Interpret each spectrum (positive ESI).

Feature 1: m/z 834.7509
93.070	4 C7H9+
95.085	36 C7H11+
97.101	17 C7H13+
107.085	3
109.101	24 C8H13+
111.117	10 C8H15+
121.101	20 C9H13+
123.117	18 C9H15+
125.132	4
135.116	20 C10H15+
137.132	11 C10H17+
149.132	9 C11H17+
151.148	5 C11H19+
184.073	23
211.205	4
219.210	7 C16H27+
225.220	3
233.225	5 C17H29+
237.221	14 C16H29O+
239.236	9 C16H31O+
251.236	12 C17H31O+
265.252	11 C18H33O+
311.256	5 C19H35O3+
313.273	7 C19H37O3+
339.288	6 C21H39O3+
521.456	4
535.471	75 C34H63O4+
537.487	15 C34H65O4+
547.472	10 C35H63O4+
549.486	87 C35H65O4+
561.486	60 C36H65O4+
563.502	100 C36H67O4+
575.502	35 C37H67O4+
577.520	12 C37H69O4+
589.517	33 C38H69O4+
834.763	6 C52H100NO6+ (precursor)
[M+NH4]+ of TG 49:2, C52H96O6 (rule-based lipid annotation). tR 69.7 min.

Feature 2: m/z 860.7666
93.070	6 C7H9+
95.085	35 C7H11+
97.101	17 C7H13+
107.085	6 C8H11+
109.101	25 C8H13+
111.080	4 C7H11O+
111.117	10 C8H15+
121.101	24 C9H13+
123.117	18 C9H15+
135.117	23 C10H15+
137.132	12 C10H17+
149.132	12 C11H17+
151.148	7 C11H19+
163.148	6 C12H19+
184.073	31
219.210	6 C16H27+
233.226	6 C17H29+
237.221	13 C16H29O+
247.241	6 C18H31+
251.236	15 C17H31O+
263.236	8 C18H31O+
265.252	16 C18H33O+
311.257	5 C19H35O3+
325.273	6 C20H37O3+
339.289	8 C21H39O3+
547.469	5 C35H63O4+
549.486	5 C35H65O4+
561.487	100 C36H65O4+
563.502	56 C36H67O4+
573.488	9 C37H65O4+
575.502	99 C37H67O4+
587.502	33 C38H67O4+
589.518	83 C38H69O4+
601.518	19 C39H69O4+
603.534	9 C39H71O4+
615.532	4 C40H71O4+
Lipid: TG 51:3 (C54H98O6, [M+NH4]+). tR 69.8 min.

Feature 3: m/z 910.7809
91.054	23 C7H7+
93.070	24 C7H9+
95.085	63 C7H11+
97.101	22 C7H13+
105.070	19 C8H9+
107.085	21 C8H11+
109.101	42 C8H13+
117.070	21 C9H9+
119.085	26 C9H11+
121.101	44 C9H13+
123.117	23 C9H15+
131.085	34 C10H11+
133.101	30 C10H13+
135.117	37 C10H15+
137.132	14 C10H17+
145.101	21 C11H13+
147.117	16 C11H15+
149.132	20 C11H17+
159.117	21 C12H15+
161.132	14 C12H17+
171.116	13 C13H15+
173.132	16 C13H17+
184.073	16
201.163	29 C15H21+
203.179	14 C15H23+
251.236	15 C17H31O+
313.251	22 C22H33O+
325.273	14 C20H37O3+
339.289	19 C21H39O3+
563.502	100 C36H67O4+
577.518	22 C37H69O4+
589.518	34 C38H69O4+
591.533	22 C38H71O4+
611.502	26 C40H67O4+
625.518	48 C41H69O4+
637.517	46 C42H69O4+
[M+NH4]+ of TG 55:6, C58H100O6 (rule-based lipid annotation). tR 69.8 min.

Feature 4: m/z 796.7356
95.085	14 C7H11+
97.101	6 C7H13+
109.101	13 C8H13+
111.117	4 C8H15+
123.116	9 C9H15+
125.132	2
137.132	5 C10H17+
139.148	1
146.980	1
151.148	2
184.073	24
211.205	7 C14H27O+
221.225	2
225.220	1
239.236	12 C16H31O+
285.244	1
313.272	2
340.392	3
495.438	3
509.457	4 C32H61O4+
523.471	100 C33H63O4+
537.486	17 C34H65O4+
551.502	54 C35H67O4+
565.515	2
590.502	1
592.641	1
665.739	2
684.547	3
740.608	4
778.793	2
781.776	2
[M+NH4]+ of TG 46:0, C49H94O6 (rule-based lipid annotation). tR 69.9 min.

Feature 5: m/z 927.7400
91.054	2 C7H7+
93.070	1 C7H9+
95.085	6 C7H11+
96.089	1
97.101	3 C7H13+
105.070	1 C8H9+
109.101	5 C8H13+
111.117	2 C8H15+
117.070	1 C9H9+
119.085	1 C9H11+
121.101	2 C9H13+
123.117	3 C9H15+
131.085	1 C10H11+
133.101	1 C10H13+
135.117	2 C10H15+
137.132	1 C10H17+
149.132	1 C11H17+
184.073	3 C9H12O4+•
239.236	1 C16H31O+
265.252	1 C18H33O+
351.229	8 C22H32NaO2+
577.518	15
578.515	1
579.525	2
580.535	2
599.500	13
623.502	6
627.524	1
628.526	1
643.466	3 C41H64NaO4+
645.484	12
649.518	5
671.500	13 C43H68NaO4+
673.515	2
909.924	1
927.738	100 C59H100NaO6+ (precursor)
Best ion formula, uncertain: C59H100NaO6+. tR 69.9 min.

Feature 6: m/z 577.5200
93.070	12 C7H9+
95.085	96 C7H11+
96.089	3
97.101	45 C7H13+
99.080	4
107.085	12 C8H11+
109.101	63 C8H13+
110.105	3
111.080	5 C7H11O+
111.117	20 C8H15+
121.101	39 C9H13+
123.117	35 C9H15+
125.096	4
125.133	5 C9H17+
135.117	38 C10H15+
137.132	17 C10H17+
139.112	5 C9H15O+
149.132	19 C11H17+
151.148	10 C11H19+
153.127	5 C10H17O+
163.148	7 C12H19+
165.163	7 C12H21+
177.164	4 C13H21+
221.226	4
237.221	4 C16H29O+
239.237	16 C16H31O+
247.242	13 C18H31+
252.269	5
265.252	23 C18H33O+
308.331	22
309.334	10
310.346	8
532.580	8
533.585	4
548.613	6
577.519	100 C37H69O4+ (precursor)
The ion is C37H69O4+. tR 70.2 min.

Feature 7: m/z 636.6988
97.101	1
282.315	9 C19H40N+
296.330	23 C20H42N+
300.325	63 C19H42NO+
310.345	1
324.361	7 C22H46N+
328.357	6 C21H46NO+
338.377	10 C23H48N+
352.393	21 C24H50N+
356.388	47 C23H50NO+
380.424	2
618.690	12 C43H88N+ (loss of H2O)
636.701	100 C43H90NO+ (precursor)
Best ion formula, uncertain: C43H90NO+. tR 70.3 min.

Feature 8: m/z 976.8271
91.054	53 C7H7+
93.070	59 C7H9+
95.085	100 C7H11+
97.101	30 C7H13+
105.070	44 C8H9+
107.085	50 C8H11+
109.101	67 C8H13+
117.070	38 C9H9+
119.085	50 C9H11+
121.101	77 C9H13+
123.117	37 C9H15+
129.070	22 C10H9+
131.085	56 C10H11+
133.101	43 C10H13+
135.117	57 C10H15+
145.101	46 C11H13+
147.117	24 C11H15+
149.132	29 C11H17+
159.117	36 C12H15+
161.132	24 C12H17+
163.148	28 C12H19+
171.117	21 C13H15+
173.132	31 C13H17+
175.148	21 C13H19+
185.132	18 C14H17+
187.148	22 C14H19+
201.163	31 C15H21+
265.252	29 C18H33O+
313.251	21 C22H33O+
339.290	28 C21H39O3+
603.534	58 C39H71O4+
627.535	21 C41H71O4+
629.549	83 C41H73O4+
653.549	47 C43H73O4+
675.533	36 C45H71O4+
677.549	47 C45H73O4+
triacylglycerol; TG 60:8; C63H106O6; [M+NH4]+. tR 70.3 min.

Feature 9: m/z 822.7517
95.085	19 C7H11+
97.101	6 C7H13+
109.101	13 C8H13+
111.081	2
111.117	4 C8H15+
121.101	8 C9H13+
123.117	9 C9H15+
125.132	2
135.117	5 C10H15+
137.132	5 C10H17+
149.132	2
151.147	2
184.073	40
202.122	3
203.106	1
204.101	10 C12H14NO2+
211.205	4
219.122	1
219.210	7 C16H27+
220.133	8 C13H18NO2+
237.221	6 C16H29O+
239.236	15 C16H31O+
256.261	1
265.253	4
285.241	2
295.821	1
313.273	13 C19H37O3+
341.304	3
521.458	8 C33H61O4+
523.472	24 C33H63O4+
549.487	100 C35H65O4+
551.503	65 C35H67O4+
563.503	1
577.518	25 C37H69O4+
579.535	6 C37H71O4+
580.465	1
Lipid: TG 48:1 (C51H96O6, [M+NH4]+). tR 70.4 min.

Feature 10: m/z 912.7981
91.054	16 C7H7+
93.070	16 C7H9+
95.085	52 C7H11+
97.101	21 C7H13+
105.070	18 C8H9+
107.085	12 C8H11+
109.101	39 C8H13+
117.070	16 C9H9+
119.085	23 C9H11+
121.101	22 C9H13+
123.117	24 C9H15+
131.085	27 C10H11+
133.101	23 C10H13+
135.117	17 C10H15+
137.132	11 C10H17+
145.101	18 C11H13+
147.117	14 C11H15+
159.117	18 C12H15+
161.132	12 C12H17+
171.116	10 C13H15+
173.132	14 C13H17+
175.148	10 C13H19+
184.073	24
187.148	11 C14H19+
201.163	18 C15H21+
203.179	20 C15H23+
239.237	12 C16H31O+
313.251	23 C22H33O+
327.289	17 C20H39O3+
563.503	9 C36H67O4+
565.518	100 C36H69O4+
591.533	45 C38H71O4+
611.503	12 C40H67O4+
613.519	11 C40H69O4+
625.518	59 C41H69O4+
639.534	58 C42H71O4+
Lipid: TG 55:5 (C58H102O6, [M+NH4]+). tR 70.4 min.

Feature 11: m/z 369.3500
95.085	5 C7H11+
97.101	2 C7H13+
107.085	2 C8H11+
109.101	7 C8H13+
111.117	2 C8H15+
119.085	2 C9H11+
121.101	3 C9H13+
123.117	4 C9H15+
133.101	3 C10H13+
135.117	11 C10H15+
137.132	2 C10H17+
147.117	15 C11H15+
149.132	6 C11H17+
151.148	2 C11H19+
161.132	14 C12H17+
163.148	3 C12H19+
165.163	2 C12H21+
175.148	7 C13H19+
179.179	2 C13H23+
189.163	5 C14H21+
201.163	3 C15H21+
203.179	5 C15H23+
205.195	2 C15H25+
215.179	6 C16H23+
217.195	3 C16H25+
219.210	2 C16H27+
229.195	4 C17H25+
233.226	5 C17H29+
243.210	7 C18H27+
245.226	2 C18H29+
247.242	3 C18H31+
257.226	5 C19H29+
259.242	6 C19H31+
273.257	4 C20H33+ (loss of C7H12)
287.273	5 C21H35+ (loss of C6H10)
369.351	100 C27H45+ (precursor)
The ion is C27H45+. tR 70.7 min.

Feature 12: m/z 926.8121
91.054	38 C7H7+
93.070	21 C7H9+
95.085	72 C7H11+
97.101	30 C7H13+
105.070	34 C8H9+
107.085	23 C8H11+
109.101	56 C8H13+
111.117	15 C8H15+
117.070	29 C9H9+
119.085	43 C9H11+
121.101	35 C9H13+
123.117	29 C9H15+
131.085	38 C10H11+
133.101	43 C10H13+
135.116	22 C10H15+
137.132	16 C10H17+
145.101	26 C11H13+
147.116	24 C11H15+
159.116	21 C12H15+
161.132	17 C12H17+
171.116	18 C13H15+
173.132	18 C13H17+
175.148	15 C13H19+
185.132	16 C14H17+
201.163	28 C15H21+
203.179	48 C15H23+
265.252	15 C18H33O+
269.226	25 C20H29+
313.251	24 C22H33O+
339.289	33 C21H39O3+
341.304	52 C21H41O3+
579.533	100 C37H71O4+
605.549	90 C39H73O4+
625.517	78 C41H69O4+
627.533	24 C41H71O4+
653.549	61 C43H73O4+
Lipid: TG 56:5 (C59H104O6, [M+NH4]+). Sum composition; the individual chains are not resolved. tR 71.0 min.

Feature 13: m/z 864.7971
93.070	9 C7H9+
95.085	100 C7H11+
96.089	14
97.101	49 C7H13+
98.104	7
107.085	8 C8H11+
109.101	71 C8H13+
110.104	11
111.117	22 C8H15+
121.101	25 C9H13+
123.117	41 C9H15+
124.120	8
125.132	6 C9H17+
135.117	23 C10H15+
137.132	19 C10H17+
149.132	10 C11H17+
151.148	9 C11H19+
163.147	5 C12H19+
165.163	6 C12H21+
184.073	5
204.101	10 C12H14NO2+
220.132	6 C13H18NO2+
239.236	12 C16H31O+
240.239	7
247.241	6 C18H31+
265.252	12 C18H33O+
313.273	5 C19H37O3+
552.505	5
564.506	8
565.519	19 C36H69O4+
566.521	39
577.518	18 C37H69O4+
578.521	33
591.533	19 C38H71O4+
592.537	43
734.810	10 C50H104NO+
Best ion formula, uncertain: C54H106NO6+. tR 71.0 min.

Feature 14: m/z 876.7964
93.070	3
95.085	30 C7H11+
97.101	12 C7H13+
107.085	3
109.101	20 C8H13+
111.080	2
111.117	7 C8H15+
121.101	13 C9H13+
123.117	14 C9H15+
125.132	3
135.117	13 C10H15+
137.132	9 C10H17+
149.132	6 C11H17+
151.148	5 C11H19+
163.148	3
165.164	3
184.073	3
219.211	3
237.221	3
239.236	11 C16H31O+
245.226	2
247.241	5 C18H31+
263.236	6 C18H31O+
265.252	15 C18H33O+
267.268	5 C18H35O+
313.273	7 C19H37O3+
339.288	6 C21H39O3+
341.304	6 C21H41O3+
549.485	5 C35H65O4+
551.503	9 C35H67O4+
575.502	61 C37H67O4+
577.518	100 C37H69O4+
579.534	48 C37H71O4+
603.534	85 C39H71O4+
605.549	27 C39H73O4+
631.565	3
triacylglycerol; TG 52:2; C55H102O6; [M+NH4]+. tR 71.2 min.

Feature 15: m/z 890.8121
93.070	2
95.085	23 C7H11+
97.101	12 C7H13+
107.085	3
109.101	16 C8H13+
111.080	2
111.117	7 C8H15+
121.101	8 C9H13+
123.117	9 C9H15+
125.132	2
135.117	10 C10H15+
137.132	4 C10H17+
149.132	6 C11H17+
151.148	4 C11H19+
163.148	3
165.164	3
233.226	1
239.236	4 C16H31O+
247.241	5 C18H31+
251.236	4
253.252	2
265.252	17 C18H33O+
267.268	2
279.267	4
339.288	4
563.502	8 C36H67O4+
565.518	2
577.518	27 C37H69O4+
589.518	25 C38H69O4+
591.533	100 C38H71O4+
593.546	3
603.534	35 C39H71O4+
605.549	25 C39H73O4+
617.549	26 C40H73O4+
619.564	4
631.566	3
Lipid: TG 53:2 (C56H104O6, [M+NH4]+). tR 71.2 min.

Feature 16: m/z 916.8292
93.070	4 C7H9+
95.085	33 C7H11+
97.101	19 C7H13+
107.085	5 C8H11+
109.101	27 C8H13+
111.117	10 C8H15+
121.101	17 C9H13+
123.117	17 C9H15+
135.116	18 C10H15+
137.132	9 C10H17+
149.132	9 C11H17+
151.148	6 C11H19+
163.148	6 C12H19+
165.163	3
247.241	7 C18H31+
251.236	4 C17H31O+
265.252	18 C18H33O+
279.268	8 C19H35O+
293.283	4 C20H37O+
339.288	7 C21H39O3+
561.487	4 C36H65O4+
575.500	5 C37H67O4+
577.518	7 C37H69O4+
589.518	22 C38H69O4+
591.534	16 C38H71O4+
593.548	8 C38H73O4+
601.517	4
603.534	46 C39H71O4+
605.548	12 C39H73O4+
615.533	25 C40H71O4+
617.549	100 C40H73O4+
619.564	15 C40H75O4+
629.548	15 C41H73O4+
631.565	23 C41H75O4+
643.564	15 C42H75O4+
645.579	9 C42H77O4+
[M+NH4]+ of TG 55:3, C58H106O6 (rule-based lipid annotation). tR 71.3 min.

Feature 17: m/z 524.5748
118.123	1
268.300	6 C18H38N+
272.294	2
282.315	100 C19H40N+
286.310	3
296.331	5 C20H42N+
300.325	3
352.393	5 C24H50N+
354.408	1
370.404	1
394.440	4 C27H56N+
436.487	19 C30H62N+ (loss of C5H12O)
454.498	1
506.565	3
524.576	68 C35H74NO+ (precursor)
C35H74NO+; most likely C35H74NO as [M]+. No structure assigned. Likely class: Organonitrogen compounds. tR 71.3 min.

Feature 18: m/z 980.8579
91.054	26 C7H7+
93.070	32 C7H9+
95.085	92 C7H11+
97.101	38 C7H13+
105.070	26 C8H9+
107.085	28 C8H11+
109.101	68 C8H13+
111.117	23 C8H15+
117.070	21 C9H9+
119.085	33 C9H11+
121.101	57 C9H13+
123.117	36 C9H15+
131.085	38 C10H11+
133.101	30 C10H13+
135.117	49 C10H15+
137.132	17 C10H17+
145.101	31 C11H13+
147.117	21 C11H15+
149.132	26 C11H17+
159.117	24 C12H15+
161.132	20 C12H17+
173.132	20 C13H17+
201.163	15 C15H21+
265.252	32 C18H33O+
339.290	15 C21H39O3+
341.280	17
577.519	59 C37H69O4+
603.535	25 C39H71O4+
605.550	73 C39H73O4+
625.518	21 C41H69O4+
631.565	18 C41H75O4+
633.581	22 C41H77O4+
653.549	38 C43H73O4+
679.565	60 C45H75O4+
681.581	100 C45H77O4+
707.596	47 C47H79O4+
[M+NH4]+ of TG 60:6, C63H110O6 (rule-based lipid annotation). tR 71.4 min.

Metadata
Species: Homo sapiens
Mass spectrometer: LTQ Orbitrap Velos
This injection: method: lipidomics LC-MS/MS, HSST3 column, positive mode; time: 48 h; treatment: icMERS-CoV infection; material: primary lung fibroblasts
Project: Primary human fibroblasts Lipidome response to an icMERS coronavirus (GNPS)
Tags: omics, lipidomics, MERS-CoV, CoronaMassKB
